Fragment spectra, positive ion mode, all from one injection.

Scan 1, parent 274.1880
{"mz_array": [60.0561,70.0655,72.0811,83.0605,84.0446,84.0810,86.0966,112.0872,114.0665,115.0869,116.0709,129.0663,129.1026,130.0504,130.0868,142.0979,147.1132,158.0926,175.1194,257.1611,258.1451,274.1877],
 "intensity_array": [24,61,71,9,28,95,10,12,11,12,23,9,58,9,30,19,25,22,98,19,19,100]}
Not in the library, but it fragments like isoleucylarginine (CCC(C)C(N)C(=O)NC(CCCN=C(N)N)C(=O)O) offset by -14.0157 = -CH2. That gives C11H23N5O3 ([M+H]+). The formula is firmer than the structure. tR 0.3 min.
Peak assignments: 274.1877 C11H24N5O3+ precursor | 257.1611 C11H21N4O3+ (loss of NH3) | 175.1194 C6H15N4O2+ (loss of C5H9NO) | 158.0926 C6H12N3O2+ | 147.1132 C6H15N2O2+ | 142.0979 C6H12N3O+ | 130.0868 C6H12NO2+ | 129.1026 C6H13N2O+ | 116.0709 C5H10NO2+ | 115.0869 C5H11N2O+ | 112.0872 C5H10N3+ | 86.0966 C5H12N+ | 84.0810 C5H10N+ | 84.0446 C4H6NO+ | 83.0605 C4H7N2+ | 72.0811 C4H10N+ | 70.0655 C4H8N+

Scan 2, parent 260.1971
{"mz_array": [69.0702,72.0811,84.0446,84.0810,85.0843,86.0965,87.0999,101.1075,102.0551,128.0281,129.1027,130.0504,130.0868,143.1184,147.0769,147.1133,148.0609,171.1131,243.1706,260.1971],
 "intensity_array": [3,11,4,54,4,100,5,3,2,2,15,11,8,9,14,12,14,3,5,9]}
Ion C12H26N3O3+, likely [M+H]+ of C12H25N3O3; structure open. tR 0.4 min.
Peak assignments: 260.1971 C12H26N3O3+ precursor | 243.1706 C12H23N2O3+ (loss of NH3) | 147.1133 C6H15N2O2+ | 147.0769 C5H11N2O3+ | 143.1184 C7H15N2O+ | 130.0868 C6H12NO2+ | 130.0504 C5H8NO3+ | 129.1027 C6H13N2O+ | 86.0965 C5H12N+ | 84.0810 C5H10N+ | 72.0811 C4H10N+
Chance of each structure for C12H25N3O3 [M+H]+: isoleucyl-lysine, CCC(C)C(N)C(=O)NC(CCCCN)C(=O)O 0.17 | leucyllysine, CC(C)CC(N)C(=O)NC(CCCCN)C(=O)O 0.10 | H-Lys-Leu-OH, CC(C)CC(NC(=O)C(N)CCCCN)C(=O)O 0.04 | Lysyl-Isoleucine, CCC(C)C(NC(=O)C(N)CCCCN)C(=O)O 0.04 | not listed 0.65

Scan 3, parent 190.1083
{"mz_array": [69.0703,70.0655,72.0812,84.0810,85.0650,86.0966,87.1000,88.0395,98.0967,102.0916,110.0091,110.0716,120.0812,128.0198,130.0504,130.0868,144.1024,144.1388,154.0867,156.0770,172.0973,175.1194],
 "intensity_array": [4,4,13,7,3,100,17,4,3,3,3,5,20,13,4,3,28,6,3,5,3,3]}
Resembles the [M+H]+ spectrum of Gly-Ile (CCC(C)C(NC(=O)CN)C(=O)O, m/z 189.1234); the precursor differs by +O -HN. Formula C8H15NO4, [M+H]+. The formula is firmer than the structure. tR 0.5 min.
Peak assignments: 172.0973 C8H14NO3+ (loss of H2O) | 144.1024 C7H14NO2+ (loss of CH2O2) | 130.0868 C6H12NO2+ (loss of C2H4O2) | 130.0504 C5H8NO3+ (loss of C3H8O) | 88.0395 C3H6NO2+ | 86.0966 C5H12N+ | 85.0650 C5H9O+ | 84.0810 C5H10N+ | 72.0812 C4H10N+ | 70.0655 C4H8N+ | 69.0703 C5H9+

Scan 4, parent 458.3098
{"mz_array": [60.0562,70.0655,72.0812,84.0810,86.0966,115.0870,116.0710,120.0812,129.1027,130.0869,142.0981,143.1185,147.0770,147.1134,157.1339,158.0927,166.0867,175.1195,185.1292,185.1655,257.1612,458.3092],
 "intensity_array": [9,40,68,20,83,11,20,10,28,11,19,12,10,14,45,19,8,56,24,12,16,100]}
Ion C20H40N7O5+, likely [M+H]+ of C20H39N7O5; structure open. Class: Polypeptides. tR 0.6 min.
Peak assignments: 458.3092 C20H40N7O5+ precursor | 257.1612 C11H21N4O3+ | 185.1655 C10H21N2O+ | 185.1292 C9H17N2O2+ | 175.1195 C6H15N4O2+ | 166.0867 C9H12NO2+ | 158.0927 C6H12N3O2+ | 157.1339 C8H17N2O+ | 147.1134 C6H15N2O2+ | 147.0770 C5H11N2O3+ | 143.1185 C7H15N2O+ | 142.0981 C6H12N3O+ | 130.0869 C6H12NO2+ | 129.1027 C6H13N2O+ | 120.0812 C8H10N+ | 116.0710 C5H10NO2+ | 115.0870 C5H11N2O+ | 86.0966 C5H12N+ | 84.0810 C5H10N+ | 72.0812 C4H10N+ | 70.0655 C4H8N+

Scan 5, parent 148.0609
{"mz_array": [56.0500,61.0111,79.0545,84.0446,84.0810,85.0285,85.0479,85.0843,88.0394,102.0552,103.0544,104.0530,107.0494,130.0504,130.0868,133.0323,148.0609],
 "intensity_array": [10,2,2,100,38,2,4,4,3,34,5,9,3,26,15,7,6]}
Composition C5H10NO4+; not identified further. Class: Carboxylic acids and derivatives. tR 0.6 min.
Peak assignments: 148.0609 C5H10NO4+ precursor | 130.0504 C5H8NO3+ (loss of H2O) | 102.0552 C4H8NO2+ (loss of CH2O2) | 84.0446 C4H6NO+ (loss of CH2O2 + H2O) | 56.0500 C3H6N+ (loss of C2H4O4)

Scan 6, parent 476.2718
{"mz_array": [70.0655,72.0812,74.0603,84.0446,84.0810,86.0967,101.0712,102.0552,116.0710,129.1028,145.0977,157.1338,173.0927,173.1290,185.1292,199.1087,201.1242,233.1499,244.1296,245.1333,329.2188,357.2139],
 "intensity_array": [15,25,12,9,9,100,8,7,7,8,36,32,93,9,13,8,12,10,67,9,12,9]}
Ion C20H38N5O8+, likely [M+H]+ of C20H37N5O8; structure open. tR 0.8 min.
Peak assignments: 357.2139 C16H29N4O5+ | 329.2188 C15H29N4O4+ | 244.1296 C10H18N3O4+ | 233.1499 C10H21N2O4+ | 201.1242 C9H17N2O3+ | 199.1087 C9H15N2O3+ | 185.1292 C9H17N2O2+ | 173.1290 C8H17N2O2+ | 173.0927 C7H13N2O3+ | 157.1338 C8H17N2O+ | 145.0977 C6H13N2O2+ | 129.1028 C6H13N2O+ | 116.0710 C5H10NO2+ | 102.0552 C4H8NO2+ | 101.0712 C4H9N2O+ | 86.0967 C5H12N+ | 84.0810 C5H10N+ | 84.0446 C4H6NO+ | 74.0603 C3H8NO+ | 72.0812 C4H10N+ | 70.0655 C4H8N+

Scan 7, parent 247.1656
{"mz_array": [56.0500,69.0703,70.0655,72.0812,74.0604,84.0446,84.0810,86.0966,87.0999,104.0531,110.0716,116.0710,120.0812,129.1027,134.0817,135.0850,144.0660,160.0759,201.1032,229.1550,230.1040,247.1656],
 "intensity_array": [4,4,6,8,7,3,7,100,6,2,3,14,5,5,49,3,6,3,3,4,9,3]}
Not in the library, but it fragments like Leu-Glu (CC(C)CC(N)C(=O)NC(CCC(=O)O)C(=O)O) offset by -13.9793 = +H2 -O. Likely C11H22N2O4, observed as [M+H]+. Suggests a carbonyl reduced to CH2. The link is tentative. tR 0.9 min.
Peak assignments: 247.1656 C11H23N2O4+ precursor | 229.1550 C11H21N2O3+ (loss of H2O) | 134.0817 C5H12NO3+ | 129.1027 C6H13N2O+ | 116.0710 C5H10NO2+ | 86.0966 C5H12N+ | 84.0810 C5H10N+ | 84.0446 C4H6NO+ | 72.0812 C4H10N+ | 70.0655 C4H8N+ | 69.0703 C5H9+

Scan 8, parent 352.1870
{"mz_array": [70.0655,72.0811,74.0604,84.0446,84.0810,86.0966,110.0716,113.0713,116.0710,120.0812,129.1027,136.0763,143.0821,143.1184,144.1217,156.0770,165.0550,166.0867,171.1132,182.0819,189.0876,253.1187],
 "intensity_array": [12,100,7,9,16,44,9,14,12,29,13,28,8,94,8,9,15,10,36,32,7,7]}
Ion C17H26N3O5+, likely [M+H]+ of C17H25N3O5; structure open. tR 1.3 min.
Peak assignments: 253.1187 C12H17N2O4+ (loss of C5H9NO) | 189.0876 C7H13N2O4+ | 182.0819 C9H12NO3+ | 171.1132 C8H15N2O2+ | 166.0867 C9H12NO2+ | 165.0550 C9H9O3+ | 156.0770 C6H10N3O2+ | 143.1184 C7H15N2O+ | 143.0821 C6H11N2O2+ | 136.0763 C8H10NO+ | 129.1027 C6H13N2O+ | 120.0812 C8H10N+ | 116.0710 C5H10NO2+ | 113.0713 C5H9N2O+ | 110.0716 C5H8N3+ | 86.0966 C5H12N+ | 84.0810 C5H10N+ | 84.0446 C4H6NO+ | 74.0604 C3H8NO+ | 72.0811 C4H10N+ | 70.0655 C4H8N+
Chance of each structure for C17H25N3O5 [M+H]+: Ala-Val-Tyr, CC(N)C(=O)NC(C(=O)NC(Cc1ccc(O)cc1)C(=O)O)C(C)C 0.51 | Val-Ala-Tyr, CC(NC(=O)C(N)C(C)C)C(=O)NC(Cc1ccc(O)cc1)C(=O)O 0.10 | Gly-Leu-Tyr, CC(C)CC(NC(=O)CN)C(=O)NC(Cc1ccc(O)cc1)C(=O)O 0.08 | not listed 0.31

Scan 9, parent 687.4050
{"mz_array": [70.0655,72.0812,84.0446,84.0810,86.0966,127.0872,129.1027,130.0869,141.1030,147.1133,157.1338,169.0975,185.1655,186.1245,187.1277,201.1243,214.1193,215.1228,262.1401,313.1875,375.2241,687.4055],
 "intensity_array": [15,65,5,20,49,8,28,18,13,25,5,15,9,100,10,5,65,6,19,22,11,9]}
Ion C30H55N8O10+, likely [M+H]+ of C30H54N8O10; structure open. Class: Peptidomimetics. tR 1.5 min.
Peak assignments: 687.4055 C30H55N8O10+ precursor | 375.2241 C16H31N4O6+ | 262.1401 C10H20N3O5+ | 214.1193 C9H16N3O3+ | 201.1243 C9H17N2O3+ | 186.1245 C8H16N3O2+ | 185.1655 C10H21N2O+ | 169.0975 C8H13N2O2+ | 157.1338 C8H17N2O+ | 147.1133 C6H15N2O2+ | 141.1030 C7H13N2O+ | 130.0869 C6H12NO2+ | 129.1027 C6H13N2O+ | 127.0872 C6H11N2O+ | 86.0966 C5H12N+ | 84.0810 C5H10N+ | 84.0446 C4H6NO+ | 72.0812 C4H10N+ | 70.0655 C4H8N+

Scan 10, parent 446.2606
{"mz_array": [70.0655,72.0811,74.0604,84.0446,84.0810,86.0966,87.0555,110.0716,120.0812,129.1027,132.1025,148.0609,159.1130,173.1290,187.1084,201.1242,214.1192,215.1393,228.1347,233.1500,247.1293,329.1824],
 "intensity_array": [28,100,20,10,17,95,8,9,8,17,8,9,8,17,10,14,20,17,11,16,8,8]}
Ion C19H36N5O7+, likely [M+H]+ of C19H35N5O7; structure open. tR 1.6 min.
Peak assignments: 329.1824 C14H25N4O5+ | 247.1293 C10H19N2O5+ | 233.1500 C10H21N2O4+ | 228.1347 C10H18N3O3+ | 215.1393 C10H19N2O3+ | 214.1192 C9H16N3O3+ | 201.1242 C9H17N2O3+ | 187.1084 C8H15N2O3+ | 173.1290 C8H17N2O2+ | 159.1130 C7H15N2O2+ | 148.0609 C5H10NO4+ | 132.1025 C6H14NO2+ | 129.1027 C6H13N2O+ | 120.0812 C8H10N+ | 110.0716 C5H8N3+ | 87.0555 C3H7N2O+ | 86.0966 C5H12N+ | 84.0810 C5H10N+ | 84.0446 C4H6NO+ | 74.0604 C3H8NO+ | 72.0811 C4H10N+ | 70.0655 C4H8N+

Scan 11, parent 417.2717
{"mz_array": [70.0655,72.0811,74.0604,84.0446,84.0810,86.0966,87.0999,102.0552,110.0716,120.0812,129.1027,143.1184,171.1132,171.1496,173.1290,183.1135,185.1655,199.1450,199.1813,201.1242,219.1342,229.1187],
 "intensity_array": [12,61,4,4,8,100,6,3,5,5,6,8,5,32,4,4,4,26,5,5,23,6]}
Ion C19H37N4O6+, likely [M+H]+ of C19H36N4O6; structure open. Class: Polypeptides. tR 1.6 min.
Peak assignments: 229.1187 C10H17N2O4+ | 219.1342 C9H19N2O4+ | 201.1242 C9H17N2O3+ | 199.1813 C11H23N2O+ | 199.1450 C10H19N2O2+ | 185.1655 C10H21N2O+ | 173.1290 C8H17N2O2+ | 171.1496 C9H19N2O+ | 171.1132 C8H15N2O2+ | 143.1184 C7H15N2O+ | 129.1027 C6H13N2O+ | 120.0812 C8H10N+ | 110.0716 C5H8N3+ | 86.0966 C5H12N+ | 84.0810 C5H10N+ | 72.0811 C4H10N+ | 70.0655 C4H8N+
Chance of each structure for C19H36N4O6 [M+H]+: CCC(C)C(NC(=O)C(NC(=O)C(N)C(C)C)C(C)C)C(=O)NC(CO)C(=O)O (in silico) 0.08 | CC(C)CC(NC(=O)C(NC(=O)C(N)C(C)C)C(C)C)C(=O)NC(CO)C(=O)O (in silico) 0.03 | not listed 0.89

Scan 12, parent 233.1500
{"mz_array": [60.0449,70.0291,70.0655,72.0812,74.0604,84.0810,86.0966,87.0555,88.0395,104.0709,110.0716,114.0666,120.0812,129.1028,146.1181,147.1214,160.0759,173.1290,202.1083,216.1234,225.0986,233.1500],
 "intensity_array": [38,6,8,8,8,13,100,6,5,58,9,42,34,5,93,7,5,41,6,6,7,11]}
Composition C10H21N2O4+; not identified further. Class: Carboxylic acids and derivatives. tR 1.6 min.
Peak assignments: 233.1500 C10H21N2O4+ precursor | 216.1234 C10H18NO4+ (loss of NH3) | 202.1083 C9H16NO4+ (loss of CH5N) | 173.1290 C8H17N2O2+ (loss of C2H4O2) | 146.1181 C7H16NO2+ (loss of C3H5NO2) | 129.1028 C6H13N2O+ | 120.0812 C8H10N+ | 104.0709 C4H10NO2+ | 88.0395 C3H6NO2+ | 87.0555 C3H7N2O+ | 86.0966 C5H12N+ | 84.0810 C5H10N+ | 74.0604 C3H8NO+ | 72.0812 C4H10N+ | 70.0655 C4H8N+ | 70.0291 C3H4NO+ | 60.0449 C2H6NO+

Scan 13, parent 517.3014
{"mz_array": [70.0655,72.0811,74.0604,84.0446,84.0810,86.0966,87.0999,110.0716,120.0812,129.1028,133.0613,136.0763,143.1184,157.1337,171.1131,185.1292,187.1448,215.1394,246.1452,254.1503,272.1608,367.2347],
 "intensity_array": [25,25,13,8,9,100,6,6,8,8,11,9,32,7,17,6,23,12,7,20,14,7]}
Ion C22H41N6O8+, likely [M+H]+ of C22H40N6O8; structure open. tR 1.9 min.
Peak assignments: 272.1608 C12H22N3O4+ | 254.1503 C12H20N3O3+ | 246.1452 C10H20N3O4+ | 215.1394 C10H19N2O3+ | 187.1448 C9H19N2O2+ | 185.1292 C9H17N2O2+ | 171.1131 C8H15N2O2+ | 157.1337 C8H17N2O+ | 143.1184 C7H15N2O+ | 136.0763 C8H10NO+ | 133.0613 C4H9N2O3+ | 129.1028 C6H13N2O+ | 120.0812 C8H10N+ | 110.0716 C5H8N3+ | 86.0966 C5H12N+ | 84.0810 C5H10N+ | 84.0446 C4H6NO+ | 74.0604 C3H8NO+ | 72.0811 C4H10N+ | 70.0655 C4H8N+

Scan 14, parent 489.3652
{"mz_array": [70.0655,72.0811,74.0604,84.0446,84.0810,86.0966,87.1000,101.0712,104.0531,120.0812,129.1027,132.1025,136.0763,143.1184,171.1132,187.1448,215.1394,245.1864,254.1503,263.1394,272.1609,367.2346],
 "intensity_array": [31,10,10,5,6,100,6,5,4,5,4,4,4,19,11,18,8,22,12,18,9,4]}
Composition C24H49N4O6+; not identified further. Class: Carboxylic acids and derivatives. tR 1.9 min.
Peak assignments: 272.1609 C12H22N3O4+ | 263.1394 C14H19N2O3+ | 254.1503 C12H20N3O3+ | 245.1864 C12H25N2O3+ | 215.1394 C10H19N2O3+ | 187.1448 C9H19N2O2+ | 171.1132 C8H15N2O2+ | 143.1184 C7H15N2O+ | 136.0763 C8H10NO+ | 129.1027 C6H13N2O+ | 120.0812 C8H10N+ | 101.0712 C4H9N2O+ | 86.0966 C5H12N+ | 84.0810 C5H10N+ | 84.0446 C4H6NO+ | 74.0604 C3H8NO+ | 72.0811 C4H10N+ | 70.0655 C4H8N+
Chance of each structure for C12H24N2O3 [2M+H]+: Leucylleucine, CC(C)CC(N)C(=O)NC(CC(C)C)C(=O)O 0.15 | H-Leu-Ile-OH, CCC(C)C(NC(=O)C(N)CC(C)C)C(=O)O 0.14 | Isoleucylisoleucine, CCC(C)C(N)C(=O)NC(C(=O)O)C(C)CC 0.04 | H-Ile-Leu-OH, CCC(C)C(N)C(=O)NC(CC(C)C)C(=O)O 0.04 | not listed 0.63

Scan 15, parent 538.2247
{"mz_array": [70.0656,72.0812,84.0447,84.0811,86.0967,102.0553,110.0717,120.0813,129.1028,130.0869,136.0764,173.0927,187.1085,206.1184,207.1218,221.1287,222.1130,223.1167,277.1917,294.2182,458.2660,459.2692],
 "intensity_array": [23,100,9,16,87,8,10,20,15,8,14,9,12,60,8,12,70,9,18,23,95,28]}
Ion C25H36N3O8S+, likely [M+H]+ of C25H35N3O8S; structure open. tR 2.1 min.
Peak assignments: 458.2660 C25H36N3O5+ (loss of SO3) | 294.2182 C16H28N3O2+ | 277.1917 C16H25N2O2+ | 222.1130 C12H16NO3+ | 221.1287 C12H17N2O2+ | 206.1184 C12H16NO2+ | 187.1085 C8H15N2O3+ | 173.0927 C7H13N2O3+ | 136.0764 C8H10NO+ | 130.0869 C6H12NO2+ | 129.1028 C6H13N2O+ | 120.0813 C8H10N+ | 110.0717 C5H8N3+ | 102.0553 C4H8NO2+ | 86.0967 C5H12N+ | 84.0811 C5H10N+ | 84.0447 C4H6NO+ | 72.0812 C4H10N+ | 70.0656 C4H8N+

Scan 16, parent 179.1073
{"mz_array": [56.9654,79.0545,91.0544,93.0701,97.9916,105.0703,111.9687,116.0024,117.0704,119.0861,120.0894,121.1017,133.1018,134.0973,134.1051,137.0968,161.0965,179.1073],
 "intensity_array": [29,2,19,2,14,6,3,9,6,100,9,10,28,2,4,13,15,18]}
Composition C11H15O2+; not identified further. tR 2.3 min.
Peak assignments: 179.1073 C11H15O2+ precursor | 161.0965 C11H13O+ (loss of H2O) | 137.0968 C9H13O+ (loss of C2H2O) | 133.1018 C10H13+ (loss of CH2O2) | 121.1017 C9H13+ (loss of C2H2O2) | 119.0861 C9H11+ (loss of C2H4O2) | 117.0704 C9H9+ (loss of C2H6O2) | 105.0703 C8H9+ (loss of C3H6O2) | 91.0544 C7H7+ (loss of C4H8O2)

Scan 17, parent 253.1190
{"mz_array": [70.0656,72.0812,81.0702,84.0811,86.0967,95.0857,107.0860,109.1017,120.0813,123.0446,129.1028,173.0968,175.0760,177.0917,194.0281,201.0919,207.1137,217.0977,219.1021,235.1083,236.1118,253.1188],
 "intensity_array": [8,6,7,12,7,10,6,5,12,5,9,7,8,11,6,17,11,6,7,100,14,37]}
Tentative composition C12H17N2O4+. tR 2.3 min.
Peak assignments: 253.1188 C12H17N2O4+ precursor | 235.1083 C12H15N2O3+ (loss of H2O) | 217.0977 C12H13N2O2+ (loss of 2 H2O) | 207.1137 C11H15N2O2+ (loss of CH2O2) | 177.0917 C11H13O2+ (loss of CH4N2O2) | 175.0760 C11H11O2+ (loss of CH6N2O2) | 129.1028 C6H13N2O+ | 123.0446 C7H7O2+ | 120.0813 C8H10N+ | 109.1017 C8H13+ | 107.0860 C8H11+ | 95.0857 C7H11+ | 86.0967 C5H12N+ | 84.0811 C5H10N+ | 81.0702 C6H9+ | 72.0812 C4H10N+ | 70.0656 C4H8N+

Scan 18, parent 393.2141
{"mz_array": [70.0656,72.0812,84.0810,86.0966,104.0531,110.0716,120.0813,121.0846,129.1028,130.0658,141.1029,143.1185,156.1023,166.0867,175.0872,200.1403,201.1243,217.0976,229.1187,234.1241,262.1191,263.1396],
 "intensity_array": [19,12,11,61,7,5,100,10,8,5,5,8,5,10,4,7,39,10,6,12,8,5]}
Ion C19H29N4O5+, likely [M+H]+ of C19H28N4O5; structure open. Class: Polypeptides. tR 2.4 min.
Peak assignments: 263.1396 C14H19N2O3+ | 262.1191 C13H16N3O3+ | 234.1241 C12H16N3O2+ | 229.1187 C10H17N2O4+ | 217.0976 C12H13N2O2+ | 201.1243 C9H17N2O3+ | 200.1403 C9H18N3O2+ | 175.0872 C10H11N2O+ | 166.0867 C9H12NO2+ | 156.1023 C8H14NO2+ | 143.1185 C7H15N2O+ | 141.1029 C7H13N2O+ | 130.0658 C9H8N+ | 129.1028 C6H13N2O+ | 120.0813 C8H10N+ | 110.0716 C5H8N3+ | 86.0966 C5H12N+ | 84.0810 C5H10N+ | 72.0812 C4H10N+ | 70.0656 C4H8N+

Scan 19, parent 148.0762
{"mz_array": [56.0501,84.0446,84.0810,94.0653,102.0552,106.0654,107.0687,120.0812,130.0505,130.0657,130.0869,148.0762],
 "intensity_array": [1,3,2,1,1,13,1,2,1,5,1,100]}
Composition C9H10NO+; not identified further. May be an in-source fragment. tR 2.5 min.
Peak assignments: 148.0762 C9H10NO+ precursor | 130.0657 C9H8N+ (loss of H2O) | 120.0812 C8H10N+ (loss of CO) | 106.0654 C7H8N+ (loss of C2H2O) | 94.0653 C6H8N+ (loss of C3H2O) | 84.0446 C4H6NO+ (loss of C5H4) | 56.0501 C3H6N+ (loss of C6H4O)

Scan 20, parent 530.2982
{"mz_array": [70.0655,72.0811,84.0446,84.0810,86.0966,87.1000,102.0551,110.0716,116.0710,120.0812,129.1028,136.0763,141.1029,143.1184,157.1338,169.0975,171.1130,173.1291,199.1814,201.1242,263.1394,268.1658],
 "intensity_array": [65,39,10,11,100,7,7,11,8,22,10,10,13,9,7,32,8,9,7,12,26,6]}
Ion C27H40N5O6+, likely [M+H]+ of C27H39N5O6; structure open. Class: Polypeptides. tR 2.6 min.
Peak assignments: 268.1658 C13H22N3O3+ | 263.1394 C14H19N2O3+ | 201.1242 C9H17N2O3+ | 199.1814 C11H23N2O+ | 173.1291 C8H17N2O2+ | 171.1130 C8H15N2O2+ | 169.0975 C8H13N2O2+ | 157.1338 C8H17N2O+ | 143.1184 C7H15N2O+ | 141.1029 C7H13N2O+ | 136.0763 C8H10NO+ | 129.1028 C6H13N2O+ | 120.0812 C8H10N+ | 116.0710 C5H10NO2+ | 110.0716 C5H8N3+ | 102.0551 C4H8NO2+ | 86.0966 C5H12N+ | 84.0810 C5H10N+ | 84.0446 C4H6NO+ | 72.0811 C4H10N+ | 70.0655 C4H8N+

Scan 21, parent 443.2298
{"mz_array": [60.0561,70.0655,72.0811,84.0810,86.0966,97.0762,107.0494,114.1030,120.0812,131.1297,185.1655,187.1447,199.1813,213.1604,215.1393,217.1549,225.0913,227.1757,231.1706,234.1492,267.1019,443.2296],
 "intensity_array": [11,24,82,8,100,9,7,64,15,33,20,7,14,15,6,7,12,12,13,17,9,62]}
Ion C23H31N4O5+, likely [M+H]+ of C23H30N4O5; structure open. tR 2.6 min.
Peak assignments: 443.2296 C23H31N4O5+ precursor | 267.1019 C17H15O3+ | 234.1492 C14H20NO2+ | 231.1706 C11H23N2O3+ | 227.1757 C12H23N2O2+ | 225.0913 C15H13O2+ | 217.1549 C10H21N2O3+ | 215.1393 C10H19N2O3+ | 213.1604 C11H21N2O2+ | 199.1813 C11H23N2O+ | 187.1447 C9H19N2O2+ | 185.1655 C10H21N2O+ | 131.1297 C5H15N4+ | 120.0812 C8H10N+ | 114.1030 C5H12N3+ | 107.0494 C7H7O+ | 97.0762 C5H9N2+ | 86.0966 C5H12N+ | 84.0810 C5H10N+ | 72.0811 C4H10N+ | 70.0655 C4H8N+

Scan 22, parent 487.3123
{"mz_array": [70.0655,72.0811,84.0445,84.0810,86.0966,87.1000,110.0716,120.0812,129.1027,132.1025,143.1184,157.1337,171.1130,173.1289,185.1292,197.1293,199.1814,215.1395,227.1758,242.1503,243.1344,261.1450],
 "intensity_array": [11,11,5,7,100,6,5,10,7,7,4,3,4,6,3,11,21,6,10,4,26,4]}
Composition C23H43N4O7+; not identified further. tR 2.6 min.
Peak assignments: 243.1344 C11H19N2O4+ | 227.1758 C12H23N2O2+ | 215.1395 C10H19N2O3+ | 199.1814 C11H23N2O+ | 197.1293 C10H17N2O2+ | 173.1289 C8H17N2O2+ | 143.1184 C7H15N2O+ | 132.1025 C6H14NO2+ | 129.1027 C6H13N2O+ | 120.0812 C8H10N+ | 110.0716 C5H8N3+ | 86.0966 C5H12N+ | 84.0810 C5H10N+ | 84.0445 C4H6NO+ | 72.0811 C4H10N+ | 70.0655 C4H8N+

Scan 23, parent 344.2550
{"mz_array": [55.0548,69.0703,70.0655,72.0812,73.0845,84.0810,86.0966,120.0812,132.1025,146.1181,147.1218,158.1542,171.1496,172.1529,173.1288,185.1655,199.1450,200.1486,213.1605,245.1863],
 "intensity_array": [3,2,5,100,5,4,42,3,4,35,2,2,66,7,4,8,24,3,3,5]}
Ion C17H34N3O4+, likely [M+H]+ of C17H33N3O4; structure open. Class: Polypeptides. tR 2.7 min.
Peak assignments: 245.1863 C12H25N2O3+ (loss of C5H9NO) | 199.1450 C10H19N2O2+ | 185.1655 C10H21N2O+ | 173.1288 C8H17N2O2+ | 171.1496 C9H19N2O+ | 146.1181 C7H16NO2+ | 86.0966 C5H12N+ | 72.0812 C4H10N+ | 70.0655 C4H8N+
Chance of each structure for C17H33N3O4 [M+H]+: CCC(C)C(NC(=O)C(NC(=O)C(N)C(C)C)C(C)C)C(=O)OC (in silico) 0.10 | not listed 0.90

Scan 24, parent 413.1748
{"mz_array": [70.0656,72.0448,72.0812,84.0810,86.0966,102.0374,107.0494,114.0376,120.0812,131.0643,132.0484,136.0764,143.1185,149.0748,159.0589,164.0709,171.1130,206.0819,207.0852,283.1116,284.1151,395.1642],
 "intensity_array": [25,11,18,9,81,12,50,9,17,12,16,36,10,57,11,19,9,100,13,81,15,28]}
Ion C19H29N2O6S+, likely [M+H]+ of C19H28N2O6S; structure open. tR 2.7 min.
Peak assignments: 395.1642 C19H27N2O5S+ (loss of H2O) | 283.1116 C13H19N2O3S+ | 206.0819 C11H12NO3+ | 171.1130 C8H15N2O2+ | 164.0709 C9H10NO2+ | 159.0589 C6H11N2OS+ | 149.0748 C5H13N2OS+ | 143.1185 C7H15N2O+ | 136.0764 C8H10NO+ | 132.0484 C5H10NOS+ | 131.0643 C5H11N2S+ | 120.0812 C8H10N+ | 114.0376 C5H8NS+ | 107.0494 C7H7O+ | 102.0374 C4H8NS+ | 86.0966 C5H12N+ | 84.0810 C5H10N+ | 72.0812 C4H10N+ | 72.0448 C3H6NO+ | 70.0656 C4H8N+
Chance of each structure for C19H28N2O6S [M+H]+: CC(C)(CO)C(O)C(=O)NCCC(=O)NCCSC(=O)Cc1ccc(O)cc1 (in silico) 0.17 | not listed 0.83

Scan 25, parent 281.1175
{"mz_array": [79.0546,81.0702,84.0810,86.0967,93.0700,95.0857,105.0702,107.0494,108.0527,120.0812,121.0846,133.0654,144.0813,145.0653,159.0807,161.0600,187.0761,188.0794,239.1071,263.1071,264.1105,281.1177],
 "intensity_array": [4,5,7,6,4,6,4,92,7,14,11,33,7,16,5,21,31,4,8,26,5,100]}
Level 4: C18H17O3+. tR 2.7 min.
Peak assignments: 281.1177 C18H17O3+ precursor | 263.1071 C18H15O2+ (loss of H2O) | 239.1071 C16H15O2+ (loss of C2H2O) | 187.0761 C12H11O2+ (loss of C6H6O) | 161.0600 C10H9O2+ | 159.0807 C11H11O+ | 145.0653 C10H9O+ | 133.0654 C9H9O+ | 107.0494 C7H7O+ | 105.0702 C8H9+ | 95.0857 C7H11+ | 93.0700 C7H9+ | 81.0702 C6H9+ | 79.0546 C6H7+

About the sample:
Organism: Mus musculus
Instrument: Q-Exactive
This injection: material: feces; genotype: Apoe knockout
Data set: ApoEKO IHC mousegut
Accession: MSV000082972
